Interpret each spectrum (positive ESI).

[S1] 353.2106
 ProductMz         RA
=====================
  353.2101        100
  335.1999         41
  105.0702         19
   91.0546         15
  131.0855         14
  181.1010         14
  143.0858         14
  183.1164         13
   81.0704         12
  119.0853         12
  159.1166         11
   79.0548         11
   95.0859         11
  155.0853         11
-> The ion is C23H29O3+. Collision energy 27.5.
Assigned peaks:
353.2101 C23H29O3+ (precursor)
335.1999 C23H27O2+
183.1164 C14H15+
181.1010 C14H13+
159.1166 C12H15+
155.0853 C12H11+
143.0858 C11H11+
131.0855 C10H11+
119.0853 C9H11+
105.0702 C8H9+
95.0859 C7H11+
91.0546 C7H7+
81.0704 C6H9+
79.0548 C6H7+

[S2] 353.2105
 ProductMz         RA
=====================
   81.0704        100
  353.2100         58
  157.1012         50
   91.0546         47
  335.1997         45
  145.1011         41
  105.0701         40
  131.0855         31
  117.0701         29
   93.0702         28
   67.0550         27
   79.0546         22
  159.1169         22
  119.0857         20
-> The ion is C23H29O3+. Collision energy 27.5.
Assigned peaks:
353.2100 C23H29O3+ (precursor)
335.1997 C23H27O2+
159.1169 C12H15+
157.1012 C12H13+
145.1011 C11H13+
131.0855 C10H11+
119.0857 C9H11+
117.0701 C9H9+
105.0701 C8H9+
93.0702 C7H9+
91.0546 C7H7+
81.0704 C6H9+
79.0546 C6H7+
67.0550 C5H7+

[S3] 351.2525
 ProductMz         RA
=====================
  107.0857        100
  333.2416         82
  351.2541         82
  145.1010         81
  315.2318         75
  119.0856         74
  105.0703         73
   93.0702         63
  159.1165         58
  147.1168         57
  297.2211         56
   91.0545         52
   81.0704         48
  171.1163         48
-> C21H35O4+; most likely C21H34O4 as [M+H]+. No structure assigned. Class: Steroids and steroid derivatives. Collision energy 27.5.
Chance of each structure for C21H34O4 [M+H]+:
3alpha,20alpha,21-Trihydroxy-5beta-pregnane-11-one, CC12CC(=O)C3C(CCC4CC(O)CCC43C)C1CCC2C(O)CO 0.30
Pregnanetriolone, CC(O)C1(O)CCC2C3CCC4CC(O)CCC4(C)C3C(=O)CC21C 0.07
none of these 0.63
Assigned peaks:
351.2541 C21H35O4+ (precursor)
333.2416 C21H33O3+
315.2318 C21H31O2+
297.2211 C21H29O+
171.1163 C13H15+
159.1165 C12H15+
147.1168 C11H15+
145.1010 C11H13+
119.0856 C9H11+
107.0857 C8H11+
105.0703 C8H9+
93.0702 C7H9+
91.0545 C7H7+
81.0704 C6H9+

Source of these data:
Species named by the depositors: Crataegus pinnatifida
MS platform: Q Exactive
Project: Reference metabolome of Crataegus pinnatifida, several tissues, redundant spectra removed
